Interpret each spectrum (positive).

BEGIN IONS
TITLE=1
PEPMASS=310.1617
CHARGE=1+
109.0621 2
112.0367 27 C3H7NNaO2+
135.0414 2
153.0519 29 C6H10NaO3+
195.1352 20 C10H20NaO2+
221.1143 7 C11H18NaO3+ (loss of C3H7NO2)
224.0888 76 C9H15NNaO4+ (loss of C5H10O)
225.0923 4
239.1249 18 C11H20NaO4+ (loss of C3H5NO)
259.0842 2
269.0691 2
287.0796 4
310.1618 100 C14H25NNaO5+ (precursor)
END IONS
Ion C14H25NNaO5+, likely [M+Na]+ of C14H25NO5; structure open. Elutes at 3.6 min.

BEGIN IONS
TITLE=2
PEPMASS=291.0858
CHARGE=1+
81.0697 3
90.0548 4
95.0854 3
161.0592 10 C10H9O2+
189.0543 94 C11H9O3+
190.0576 5
203.0699 8 C12H11O3+ (loss of C3H4O3)
205.0488 2
207.0647 5 C11H11O4+ (loss of C4H4O2)
217.0856 6 C13H13O3+ (loss of C2H2O3)
231.0646 19 C13H11O4+ (loss of C2H4O2)
233.0437 4
245.0803 13 C14H13O4+ (loss of CH2O2)
273.0753 100 C15H13O5+ (loss of H2O)
274.0789 8
291.0859 100 C15H15O6+ (precursor)
END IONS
Ion C15H15O6+, likely [M+H]+ of C15H14O6; structure open. Elutes at 3.6 min.

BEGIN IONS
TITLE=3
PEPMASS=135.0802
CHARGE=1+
53.0388 3
55.0181 7 C3H3O+ (loss of C6H8)
67.0542 6 C5H7+ (loss of C4H4O)
79.0541 100 C6H7+ (loss of C3H4O)
80.0497 3
80.0574 6
81.0697 2
91.0540 38 C7H7+ (loss of C2H4O)
93.0697 25 C7H9+ (loss of C2H2O)
95.0489 7 C6H7O+ (loss of C3H4)
105.0697 13 C8H9+ (loss of CH2O)
106.0649 10
106.0730 5
107.0489 44 C7H7O+ (loss of C2H4)
107.0853 50 C8H11+ (loss of CO)
108.0441 9
108.0885 3
109.0646 7 C7H9O+ (loss of C2H2)
117.0697 10 C9H9+ (loss of H2O)
123.0437 4
125.0594 5
135.0804 46 C9H11O+ (precursor)
END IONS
Composition C9H11O+; not identified further. Elutes at 3.6 min.

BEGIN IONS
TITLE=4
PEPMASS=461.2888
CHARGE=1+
67.0542 22 C5H7+
85.0647 91 C5H9O+
95.0490 25 C6H7O+
97.0646 44 C6H9O+
113.0595 86 C6H9O2+
123.0802 12 C8H11O+
159.1164 10 C12H15+
171.1167 12 C13H15+
265.1585 30
283.1688 18 C19H23O2+
295.2050 46 C21H27O+
301.1791 51 C19H25O3+
313.2156 51 C21H29O2+
331.2306 12
367.2255 11 C24H31O3+ (loss of C3H10O3)
385.2368 33 C24H33O4+ (loss of C3H8O2)
389.2463 11 C27H33O2+ (loss of H8O4)
407.2569 26 C27H35O3+ (loss of 3 H2O)
425.2676 41 C27H37O4+ (loss of 2 H2O)
443.2780 96 C27H39O5+ (loss of H2O)
444.2818 15
461.2882 100 C27H41O6+ (precursor)
END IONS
Composition C27H41O6+; not identified further. Elutes at 3.6 min.

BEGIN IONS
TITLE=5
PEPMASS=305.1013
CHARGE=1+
113.0594 15 C6H9O2+
165.0655 3
185.0591 2
191.0698 4
211.0385 7 C13H7O3+ (loss of C3H10O3)
213.0542 4 C13H9O3+ (loss of C3H8O3)
219.0647 13 C12H11O4+ (loss of C4H6O2)
227.0334 8 C13H7O4+ (loss of C3H10O2)
227.0679 2
229.0491 7 C13H9O4+ (loss of C3H8O2)
232.0679 3
243.0647 3
245.0442 2
261.0752 6 C14H13O5+ (loss of C2H4O)
263.0546 3
269.0440 2
269.0800 9 C16H13O4+ (loss of 2 H2O)
274.9978 4
287.0906 100 C16H15O5+ (loss of H2O)
288.0940 9
305.1007 8 C16H17O6+ (precursor)
END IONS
Composition C16H17O6+; not identified further. Elutes at 3.6 min.

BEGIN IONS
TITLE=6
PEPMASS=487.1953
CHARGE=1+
91.0540 3 C7H7+
95.0490 5 C6H7O+
105.0698 7 C8H9+
109.0646 4 C7H9O+
121.0646 3 C8H9O+
133.0646 6 C9H9O+
145.0645 6 C10H9O+
147.0802 5 C10H11O+
159.0801 3 C11H11O+
173.0595 5 C11H9O2+
174.0672 17 C11H10O2+•
175.0747 5 C11H11O2+
187.0749 4 C12H11O2+
203.1060 3 C13H15O2+
215.0699 3 C13H11O3+
219.1011 32 C13H15O3+
231.1012 3 C14H15O3+
247.0949 4
259.0952 4 C15H15O4+
415.2117 4 C24H31O6+ (loss of C2O3)
439.1736 6 C25H27O7+ (loss of CH4O2)
487.1949 100 C26H31O9+ (precursor)
END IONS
Tentative composition C26H31O9+. Elutes at 3.6 min.

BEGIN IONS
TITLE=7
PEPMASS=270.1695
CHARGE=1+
55.0544 7 C4H7+
69.0698 5 C5H9+
81.0697 8 C6H9+
88.0391 7 C3H6NO2+
90.0548 78 C3H8NO2+
97.1010 47 C7H13+
107.0853 8 C8H11+
109.1010 3
121.1010 3
125.0958 100 C8H13O+
126.0992 5
135.1165 15 C10H15+
153.1270 28 C10H17O+
163.1112 4
172.0599 4 C7H10NO4+ (loss of C7H14)
181.1219 25 C11H17O2+ (loss of C3H7NO2)
190.0704 4
225.1110 3
229.0603 5
235.1690 3
252.1586 13 C14H22NO3+ (loss of H2O)
270.1691 30 C14H24NO4+ (precursor)
END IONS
Composition C14H24NO4+; not identified further. Elutes at 3.6 min.

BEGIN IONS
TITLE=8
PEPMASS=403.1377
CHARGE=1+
145.0645 5 C10H9O+
159.0798 4 C11H11O+
174.0672 26 C11H10O2+•
183.1013 5 C10H15O3+
187.0750 11 C12H11O2+
215.0697 7 C13H11O3+
231.1011 12 C14H15O3+
232.1079 4
259.0962 11 C15H15O4+
263.1617 5
277.1068 5 C15H17O5+
287.1272 12 C17H19O4+
313.1429 5 C19H21O4+ (loss of C2H2O4)
315.1218 8 C18H19O5+ (loss of C3H4O3)
329.1367 4 C19H21O5+ (loss of C2H2O3)
331.1531 41 C19H23O5+ (loss of C2O3)
332.1563 6
359.1112 8 C19H19O7+ (loss of C2H4O)
359.1492 5 C20H23O6+ (loss of CO2)
385.0869 5
385.1276 10 C21H21O7+ (loss of H2O)
403.1376 100 C21H23O8+ (precursor)
END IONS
Ion C21H23O8+, likely [M+H]+ of C21H22O8; structure open. Elutes at 3.6 min.

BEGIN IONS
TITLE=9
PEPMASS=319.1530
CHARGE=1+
79.0541 12 C6H7+
95.0490 20 C6H7O+
105.0697 6 C8H9+
107.0853 19 C8H11+
127.0387 6 C6H7O3+
133.1010 12 C10H13+
153.0179 37 C7H5O4+
155.0335 26 C7H7O4+
161.0958 8 C11H13O+
171.0285 8 C7H7O5+
179.1063 19 C11H15O2+
181.0493 7 C9H9O4+
205.0855 10 C12H13O3+
207.0649 33 C11H11O4+
207.1005 9 C12H15O3+
223.0951 14 C12H15O4+ (loss of C6H8O)
234.0881 5 C13H14O4+•
246.0881 5 C14H14O4+•
283.1324 6 C18H19O3+ (loss of 2 H2O)
301.1427 41 C18H21O4+ (loss of H2O)
302.1437 5
319.1529 100 C18H23O5+ (precursor)
END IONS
Ion C18H23O5+, likely [M+H]+ of C18H22O5; structure open. Elutes at 3.7 min.

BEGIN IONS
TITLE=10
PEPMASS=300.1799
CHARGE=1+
69.0699 96 C5H9+
81.0698 10 C6H9+
85.0646 6 C5H9O+
95.0854 13 C7H11+
97.0647 33 C6H9O+
97.1010 6 C7H13+
105.0696 7 C8H9+
107.0854 10 C8H11+
116.0703 8 C5H10NO2+
123.0803 13 C8H11O+
123.1167 7 C9H15+
125.0958 9 C8H13O+
133.1009 12 C10H13+
137.1324 7 C10H17+
140.1066 6 C8H14NO+
141.0908 100 C8H13O2+
142.0854 11 C7H12NO2+
163.0727 9
165.1272 34 C11H17O+
193.1221 64 C12H17O2+
211.1323 17 C12H19O3+ (loss of C3H7NO2)
245.1531 6
END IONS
Composition C15H26NO5+; not identified further. Elutes at 3.7 min.

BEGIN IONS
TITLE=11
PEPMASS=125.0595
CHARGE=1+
55.0181 12 C3H3O+ (loss of C4H6O)
55.0544 7 C4H7+ (loss of C3H2O2)
67.0543 7 C5H7+ (loss of C2H2O2)
68.0575 5
69.0335 19 C4H5O+ (loss of C3H4O)
69.0698 6 C5H9+ (loss of C2O2)
71.0127 18 C3H3O2+ (loss of C4H6)
79.0541 96 C6H7+ (loss of CH2O2)
80.0574 8
81.0334 5 C5H5O+ (loss of C2H4O)
81.0697 54 C6H9+ (loss of CO2)
82.0730 20
83.0490 18 C5H7O+ (loss of C2H2O)
84.9595 8
95.0490 5 C6H7O+ (loss of CH2O)
96.0443 6
96.0520 4
97.0283 22 C5H5O2+ (loss of C2H4)
97.0646 39 C6H9O+ (loss of CO)
107.0489 18 C7H7O+ (loss of H2O)
107.0854 13
125.0595 100 C7H9O2+ (precursor)
END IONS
Composition C7H9O2+; not identified further. Elutes at 3.7 min.

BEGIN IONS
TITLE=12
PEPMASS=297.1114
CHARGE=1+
81.0697 4 C6H9+
95.0853 4 C7H11+
99.0802 3
107.0489 3
109.1010 3
131.0489 4 C9H7O+
133.0645 5 C9H9O+
147.0436 4 C9H7O2+
159.0437 11 C10H7O2+
233.0958 7 C17H13O+ (loss of CH2O2 + H2O)
237.0906 6 C16H13O2+ (loss of C2H4O2)
242.0891 4
251.1063 17 C17H15O2+ (loss of CH2O2)
260.0997 3
261.0903 24 C18H13O2+ (loss of 2 H2O)
262.0946 3
264.0775 3
279.1009 87 C18H15O3+ (loss of H2O)
279.1561 5
279.2296 3
280.1043 10
297.1114 100 C18H17O4+ (precursor)
END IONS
Composition C18H17O4+; not identified further. Elutes at 3.7 min.

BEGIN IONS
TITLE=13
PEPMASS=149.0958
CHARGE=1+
55.0181 7 C3H3O+ (loss of C7H10)
55.0544 3
67.0542 4 C5H7+ (loss of C5H6O)
69.0335 3 C4H5O+ (loss of C6H8)
79.0541 33 C6H7+ (loss of C4H6O)
81.0697 6 C6H9+ (loss of C4H4O)
91.0541 14 C7H7+ (loss of C3H6O)
93.0697 70 C7H9+ (loss of C3H4O)
94.0730 4
95.0490 3 C6H7O+ (loss of C4H6)
103.0540 7 C8H7+ (loss of C2H6O)
105.0334 12 C7H5O+ (loss of C3H8)
105.0697 9 C8H9+ (loss of C2H4O)
107.0490 9 C7H7O+ (loss of C3H6)
107.0853 17 C8H11+ (loss of C2H2O)
121.0281 4
121.0646 12 C8H9O+ (loss of C2H4)
121.1010 32
122.1040 2
131.0490 10
131.0853 25 C10H11+ (loss of H2O)
149.0958 100 C10H13O+ (precursor)
END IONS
Composition C10H13O+; not identified further. Elutes at 3.7 min.

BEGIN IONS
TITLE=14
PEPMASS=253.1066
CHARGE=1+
69.0333 4
81.0697 4 C6H9+
107.0853 4 C8H11+
109.1010 7 C8H13+
121.1009 5
133.1008 4
137.0595 31 C8H9O2+
147.1164 4
151.0386 23 C8H7O3+
165.0542 17 C9H9O3+ (loss of C4H8O2)
181.0493 5 C9H9O4+ (loss of C4H8O)
181.0853 8 C10H13O3+ (loss of C3H4O2)
189.0906 15 C12H13O2+ (loss of CH2O2 + H2O)
191.0701 5 C11H11O3+ (loss of C2H6O2)
191.1061 10 C12H15O2+ (loss of CH2O3)
193.0492 21 C10H9O4+ (loss of C3H8O)
207.1011 64 C12H15O3+ (loss of CH2O2)
217.0854 26 C13H13O3+ (loss of 2 H2O)
217.1580 4
235.0959 100 C13H15O4+ (loss of H2O)
235.1685 11
236.0993 7
END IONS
Ion C13H17O5+, likely [M+H]+ of C13H16O5; structure open. Elutes at 3.7 min.

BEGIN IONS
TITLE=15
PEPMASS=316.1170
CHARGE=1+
81.0698 4
102.0912 5 C5H12NO+
139.0387 37 C7H7O3+
144.0803 4
160.0752 7 C10H10NO+
163.0386 10 C9H7O3+
190.0858 4 C11H12NO2+
196.1115 4
214.0857 6 C13H12NO2+
224.0712 4
224.1065 9 C15H14NO+ (loss of C2H4O4)
235.1688 5
242.1168 5 C15H16NO2+ (loss of C2H2O3)
252.1013 16 C16H14NO2+ (loss of CH2O2 + H2O)
253.0976 4
257.0805 4 C15H13O4+ (loss of C2H5NO)
270.1120 100 C16H16NO3+ (loss of CH2O2)
271.0488 4
271.1150 10
280.0960 6 C17H14NO3+ (loss of 2 H2O)
298.1066 36 C17H16NO4+ (loss of H2O)
316.1171 49 C17H18NO5+ (precursor)
END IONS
Ion C17H18NO5+, likely [M+H]+ of C17H17NO5; structure open. Elutes at 3.7 min.

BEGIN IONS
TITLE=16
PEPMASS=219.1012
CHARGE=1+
68.9970 4 C3HO2+
91.0540 3 C7H7+
105.0696 5 C8H9+
117.0696 6 C9H9+
121.1009 4
122.1042 5
131.0853 6 C10H11+ (loss of C3H4O3)
133.1007 4 C10H13+ (loss of C3H2O3)
145.1009 6 C11H13+ (loss of C2H2O3)
147.0436 4 C9H7O2+ (loss of C4H8O)
159.0436 10 C10H7O2+ (loss of C3H8O)
159.0798 4 C11H11O+ (loss of C2H4O2)
159.1164 8
160.0748 4
173.0957 4 C12H13O+ (loss of CH2O2)
173.1321 4
177.0542 17 C10H9O3+ (loss of C3H6)
177.0886 5
191.0699 7 C11H11O3+ (loss of C2H4)
201.0893 5
201.1635 5
219.1009 100 C13H15O3+ (precursor)
END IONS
Composition C13H15O3+; not identified further. Elutes at 3.7 min.

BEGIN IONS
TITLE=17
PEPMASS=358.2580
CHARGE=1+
57.0700 3
81.0697 3
83.0854 2
84.0806 5 C5H10N+
85.0646 7 C5H9O+
101.0231 14 C4H5O3+
102.0911 5 C5H12NO+
123.1165 4 C9H15+
144.0652 3
145.0492 6 C6H9O4+
159.0801 2
183.0627 2
184.1693 3
200.1276 2
201.1117 12 C10H17O4+
218.1382 19 C10H20NO4+
258.1694 86 C13H24NO4+
259.1727 7
269.1172 2
331.1143 2
358.2578 100 C19H36NO5+ (precursor)
END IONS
Ion C19H36NO5+, likely [M+H]+ of C19H35NO5; structure open. Elutes at 3.7 min.
Possible structures for C19H35NO5 [M+H]+ (probability): CCCCOC(=O)CCC(=O)OCCN1C(C)(C)CC(O)CC1(C)C (in silico): 0.20 | CC(C)COC(=O)CCC(=O)OCCN1C(C)(C)CC(O)CC1(C)C (in silico): 0.03 | other: 0.77

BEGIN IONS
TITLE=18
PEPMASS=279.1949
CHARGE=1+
67.0542 10 C5H7+
81.0697 32 C6H9+
93.0697 12 C7H9+
95.0853 18 C7H11+
105.0697 9 C8H9+
107.0853 21 C8H11+
109.0646 16 C7H9O+
109.1010 44 C8H13+
119.0853 9 C9H11+
121.1009 9
123.1165 11 C9H15+
133.1009 41 C10H13+
140.0339 10
147.1165 10 C11H15+
151.1114 100 C10H15O+
163.1113 11 C11H15O+
164.1192 36 C11H16O+•
165.1270 9 C11H17O+
169.1218 22 C10H17O2+
179.1062 18 C11H15O2+
215.1265 9
261.1842 12 C17H25O2+ (loss of H2O)
END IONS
Composition C17H27O3+; not identified further. Elutes at 3.8 min.

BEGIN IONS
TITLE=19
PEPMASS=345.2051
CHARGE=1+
69.0698 17 C5H9+
95.0853 22 C7H11+
97.0646 15 C6H9O+
105.0697 39 C8H9+
107.0854 17 C8H11+
119.0853 14 C9H11+
133.1009 14 C10H13+
145.1008 15 C11H13+
157.1008 16 C12H13+
207.1164 20
209.1319 18 C16H17+
221.1324 20
238.1436 33
239.1445 15
255.1374 15 C17H19O2+ (loss of C4H10O2)
257.1126 14
263.1791 15 C20H23+ (loss of CH6O4)
281.1891 16 C20H25O+ (loss of CH2O2 + H2O)
291.1723 22
309.1836 43 C21H25O2+ (loss of 2 H2O)
327.1938 63 C21H27O3+ (loss of H2O)
345.2054 100 C21H29O4+ (precursor)
END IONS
Composition C21H29O4+; not identified further. Elutes at 3.8 min.

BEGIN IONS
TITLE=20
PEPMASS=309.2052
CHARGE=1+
55.0180 9 C3H3O+
69.0698 24 C5H9+
79.0541 9 C6H7+
81.0697 16 C6H9+
83.0490 10 C5H7O+
93.0697 10 C7H9+
95.0853 11 C7H11+
99.0438 22 C5H7O2+
99.0803 11 C6H11O+
107.0853 20 C8H11+
109.0282 20 C6H5O2+
110.0316 10
115.0752 12 C6H11O2+
125.0958 100 C8H13O+
127.0387 14 C6H7O3+
133.1010 13 C10H13+
159.0649 75 C7H11O4+
160.0682 13
273.1844 20 C18H25O2+ (loss of 2 H2O)
286.0858 12
291.1950 26 C18H27O3+ (loss of H2O)
309.2057 24 C18H29O4+ (precursor)
END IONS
Composition C18H29O4+; not identified further. Elutes at 3.8 min.

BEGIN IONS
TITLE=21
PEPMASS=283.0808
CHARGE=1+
57.0701 14 C4H9+
69.0698 24 C5H9+
83.0854 13 C6H11+
88.0391 75
95.0853 33 C7H11+
97.0647 14 C6H9O+
97.1010 20
107.0853 14 C8H11+
109.1010 21
111.0802 21 C7H11O+
113.0958 21
121.1009 14
123.0801 27 C8H11O+
125.0958 33
141.0908 18
165.1271 67
167.1427 33
189.0179 17
193.0492 18 C10H9O4+ (loss of C3H6O3)
219.0283 55 C11H7O5+ (loss of C2H8O2)
223.0596 100 C11H11O5+ (loss of C2H4O2)
251.0545 83 C12H11O6+ (loss of CH4O)
END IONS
Composition C13H15O7+; not identified further. This ion alone may not settle the call. Elutes at 3.8 min.

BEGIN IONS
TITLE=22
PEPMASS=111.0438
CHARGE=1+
53.0388 2
55.0181 6 C3H3O+ (loss of C3H4O)
55.0544 18 C4H7+ (loss of C2O2)
65.0386 27 C5H5+ (loss of CH2O2)
67.0542 100 C5H7+ (loss of CO2)
68.0495 5
68.0575 5
69.0698 3
82.0366 3
82.0650 3
83.0490 41 C5H7O+ (loss of CO)
87.0039 17
91.0541 3
92.0492 2
93.0333 20 C6H5O+ (loss of H2O)
93.0697 7
94.0285 2
96.0091 3
111.0438 70 C6H7O2+ (precursor)
END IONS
Composition C6H7O2+; not identified further. Elutes at 3.8 min.

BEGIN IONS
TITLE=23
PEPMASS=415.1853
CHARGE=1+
58.0659 7 C3H8N+
74.0235 11 C2H4NO2+
86.0962 12 C5H12N+
103.0540 7 C8H7+
105.0697 21 C8H9+
112.0755 4 C6H10NO+
130.0860 15 C6H12NO2+
131.0489 6 C9H7O+
132.1016 4 C6H14NO2+
136.0391 14 C7H6NO2+
154.0495 6 C7H8NO3+
167.0699 9 C9H11O3+
181.0491 5 C9H9O4+
216.1380 6 C14H18NO+
234.1483 4 C14H20NO2+
312.1698 4
351.1692 4 C21H23N2O3+ (loss of CH2O2 + H2O)
369.1797 21 C21H25N2O4+ (loss of CH2O2)
375.1039 26
397.1746 46 C22H25N2O5+ (loss of H2O)
398.1773 8
415.1850 100 C22H27N2O6+ (precursor)
END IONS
Ion C22H27N2O6+, likely [M+H]+ of C22H26N2O6; structure open. Elutes at 3.8 min.

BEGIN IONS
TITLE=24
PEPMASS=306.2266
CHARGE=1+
71.0490 7 C4H7O+
81.0697 8 C6H9+
93.0697 4
95.0853 5 C7H11+
107.0854 6 C8H11+
109.0282 5 C6H5O2+
109.1010 7 C8H13+
119.0854 6 C9H11+
121.1009 21
127.1115 11 C8H15O+
133.1009 4
137.0959 9 C9H13O+
147.1165 10 C11H15+
155.1062 11 C9H15O2+
189.1634 17 C14H21+
207.1740 5 C14H23O+ (loss of CH9NO4)
217.1581 6 C15H21O+ (loss of H11NO4)
235.1687 100 C15H23O2+ (loss of H9NO3)
236.1720 10
253.1792 30 C15H25O3+ (loss of 2 H2O + NH3)
271.1900 23 C15H27O4+ (loss of H2O + NH3)
288.1951 16
END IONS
Ion C15H32NO5+, likely [M+NH4]+ of C15H28O5; structure open. Elutes at 3.8 min.

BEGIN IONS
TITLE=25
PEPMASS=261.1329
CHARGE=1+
61.0285 6 C2H5O2+
69.0335 14 C4H5O+
71.0854 57 C5H11+
81.0697 2
85.0283 11 C4H5O2+
97.0283 5 C5H5O2+
99.0440 2
99.0802 100 C6H11O+
100.0835 3
109.0282 3
124.0391 4
127.0387 18 C6H7O3+
145.0493 3
177.0907 6 C11H13O2+ (loss of CH8O4)
183.1014 3
187.0752 2
205.0856 6
215.0699 3
217.0855 6
219.0638 4
233.0803 4
243.0642 4
END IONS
Composition C12H21O6+; not identified further. Elutes at 3.8 min.

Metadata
Sample origin: Alternaria
MS platform: Q Exactive
Sample: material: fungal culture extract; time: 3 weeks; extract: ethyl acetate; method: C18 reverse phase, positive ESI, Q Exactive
Data set: Chemical and Genetic Fungal Diversity
Repository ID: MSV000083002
